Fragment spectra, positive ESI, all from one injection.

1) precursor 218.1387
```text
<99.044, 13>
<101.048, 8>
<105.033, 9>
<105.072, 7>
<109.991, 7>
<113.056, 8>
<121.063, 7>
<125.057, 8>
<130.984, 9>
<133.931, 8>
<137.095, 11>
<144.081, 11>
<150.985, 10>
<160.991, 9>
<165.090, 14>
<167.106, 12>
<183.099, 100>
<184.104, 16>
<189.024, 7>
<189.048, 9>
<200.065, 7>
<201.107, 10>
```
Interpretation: Ion formula C10H20NO4+; adduct and structure open. Retention 116 s.
Fragment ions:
- 99.044 = C5H7O2+
- 105.033 = C7H5O+
- 121.063 = C8H9O+ loss of C2H11NO3
- 125.057 = C7H9O2+ loss of C3H11NO2
- 137.095 = C9H13O+ loss of CH7NO3
- 165.090 = C10H13O2+ loss of 2 H2O + NH3
- 183.099 = C10H15O3+ loss of H2O + NH3

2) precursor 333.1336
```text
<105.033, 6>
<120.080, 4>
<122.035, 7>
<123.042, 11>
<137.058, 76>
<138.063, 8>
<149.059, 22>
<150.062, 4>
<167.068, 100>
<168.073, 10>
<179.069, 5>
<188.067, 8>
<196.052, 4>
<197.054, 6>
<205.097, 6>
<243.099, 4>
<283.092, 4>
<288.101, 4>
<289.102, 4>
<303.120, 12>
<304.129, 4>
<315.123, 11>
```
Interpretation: Ion formula C18H21O6+; adduct and structure open. Retention 133 s.
Fragment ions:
- 105.033 = C7H5O+
- 123.042 = C7H7O2+
- 137.058 = C8H9O2+
- 149.059 = C9H9O2+
- 167.068 = C9H11O3+
- 179.069 = C10H11O3+
- 205.097 = C16H13+
- 243.099 = C15H15O3+ loss of C3H6O3
- 283.092 = C17H15O4+ loss of CH6O2
- 289.102 = C16H17O5+ loss of C2H4O
- 303.120 = C17H19O5+ loss of CH2O
- 315.123 = C18H19O5+ loss of H2O

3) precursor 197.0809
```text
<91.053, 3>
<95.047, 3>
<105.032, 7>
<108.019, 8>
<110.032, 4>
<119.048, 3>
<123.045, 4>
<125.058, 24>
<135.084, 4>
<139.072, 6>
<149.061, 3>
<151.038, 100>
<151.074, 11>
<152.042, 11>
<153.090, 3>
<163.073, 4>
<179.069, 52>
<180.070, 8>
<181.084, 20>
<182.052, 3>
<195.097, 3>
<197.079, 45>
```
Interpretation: Ion C10H13O4+, likely [M+H]+ of C10H12O4; structure open. Retention 132 s.
Fragment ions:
- 105.032 = C7H5O+ loss of C3H8O3
- 125.058 = C7H9O2+ loss of C3H4O2
- 151.038 = C8H7O3+ loss of C2H6O
- 151.074 = C9H11O2+ loss of CH2O2
- 179.069 = C10H11O3+ loss of H2O
- 197.079 = precursor
Structure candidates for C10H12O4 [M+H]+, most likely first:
- beta-Hydroxypropiovanillone, COc1cc(C(=O)CCO)ccc1O 0.34
- Ethyl vanillate, CCOC(=O)c1ccc(O)c(OC)c1 0.07
- 2,4'-dihydroxy-3'-methoxypropiophenone, COc1cc(C(=O)C(C)O)ccc1O 0.03
- not listed 0.56

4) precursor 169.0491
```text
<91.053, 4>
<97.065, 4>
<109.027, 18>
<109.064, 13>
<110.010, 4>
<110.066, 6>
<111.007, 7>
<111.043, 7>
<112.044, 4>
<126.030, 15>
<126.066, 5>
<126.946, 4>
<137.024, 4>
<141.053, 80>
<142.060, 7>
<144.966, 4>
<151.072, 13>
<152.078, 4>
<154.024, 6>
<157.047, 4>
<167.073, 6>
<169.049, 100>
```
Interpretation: Ion formula C8H9O4+; adduct and structure open. Retention 122 s.
Fragment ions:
- 91.053 = C7H7+ loss of CH2O4
- 97.065 = C6H9O+ loss of C2O3
- 109.027 = C6H5O2+ loss of C2H4O2
- 111.007 = C5H3O3+ loss of C3H6O
- 111.043 = C6H7O2+ loss of C2H2O2
- 137.024 = C7H5O3+ loss of CH4O
- 141.053 = C7H9O3+ loss of CO
- 169.049 = precursor
Structure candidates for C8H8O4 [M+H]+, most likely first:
- 2,6-Dimethoxyquinone, COC1=CC(=O)C=C(OC)C1=O 0.10
- (2-hydroxy-4-methoxyphenyl) formate, COc1ccc(OC=O)c(O)c1 0.04
- not listed 0.86

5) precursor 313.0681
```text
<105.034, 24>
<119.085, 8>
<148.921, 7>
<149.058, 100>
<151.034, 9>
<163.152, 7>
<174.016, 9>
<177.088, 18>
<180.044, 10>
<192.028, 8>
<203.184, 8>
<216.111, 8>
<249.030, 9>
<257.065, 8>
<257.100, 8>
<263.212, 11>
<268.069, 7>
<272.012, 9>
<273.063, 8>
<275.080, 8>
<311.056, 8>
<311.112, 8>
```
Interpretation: Ion formula C15H14NaO6+; adduct and structure open. This ion alone may not settle the call. Retention 121 s.
Fragment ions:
- 105.034 = C7H5O+
- 119.085 = C9H11+
- 149.058 = C9H9O2+
- 151.034 = C6H8NaO3+

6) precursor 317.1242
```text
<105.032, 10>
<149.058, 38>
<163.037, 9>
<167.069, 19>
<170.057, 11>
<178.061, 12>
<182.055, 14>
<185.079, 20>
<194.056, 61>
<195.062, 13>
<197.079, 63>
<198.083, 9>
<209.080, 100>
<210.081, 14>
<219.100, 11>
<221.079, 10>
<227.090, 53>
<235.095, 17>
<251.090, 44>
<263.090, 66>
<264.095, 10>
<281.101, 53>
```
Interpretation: Ion formula C14H21O8+; adduct and structure open. Possibly formed in the source. Retention 135 s.
Fragment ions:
- 105.032 = C7H5O+
- 149.058 = C9H9O2+
- 163.037 = C9H7O3+
- 167.069 = C9H11O3+
- 185.079 = C9H13O4+
- 197.079 = C10H13O4+
- 209.080 = C11H13O4+
- 219.100 = C13H15O3+ loss of CH6O5
- 221.079 = C12H13O4+ loss of C2H8O4
- 227.090 = C11H15O5+ loss of C3H6O3
- 235.095 = C13H15O4+ loss of CH6O4
- 251.090 = C13H15O5+ loss of CH6O3
- 263.090 = C14H15O5+ loss of 3 H2O
- 281.101 = C14H17O6+ loss of 2 H2O

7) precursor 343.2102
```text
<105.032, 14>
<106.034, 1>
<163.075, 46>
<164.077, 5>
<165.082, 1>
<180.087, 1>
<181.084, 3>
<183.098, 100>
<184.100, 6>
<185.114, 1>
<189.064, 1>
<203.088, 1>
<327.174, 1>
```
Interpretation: Ion formula C16H32NaO6+; adduct and structure open. Retention 82 s.
Fragment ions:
- 163.075 = C10H11O2+

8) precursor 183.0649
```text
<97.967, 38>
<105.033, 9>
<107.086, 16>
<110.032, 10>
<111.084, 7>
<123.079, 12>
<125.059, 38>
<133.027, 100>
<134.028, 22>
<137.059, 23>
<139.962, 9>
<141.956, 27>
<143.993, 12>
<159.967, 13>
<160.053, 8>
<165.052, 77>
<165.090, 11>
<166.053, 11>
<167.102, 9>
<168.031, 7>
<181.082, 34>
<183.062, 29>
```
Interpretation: Ion formula C9H11O4+; adduct and structure open. Retention 109 s.
Fragment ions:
- 105.033 = C7H5O+ loss of C2H6O3
- 125.059 = C7H9O2+ loss of C2H2O2
- 133.027 = C8H5O2+ loss of CH6O2
- 137.059 = C8H9O2+ loss of CH2O2
- 165.052 = C9H9O3+ loss of H2O
- 183.062 = precursor

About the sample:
Species: Homo sapiens
Instrument: maXis
Run details: material: skin swab
Data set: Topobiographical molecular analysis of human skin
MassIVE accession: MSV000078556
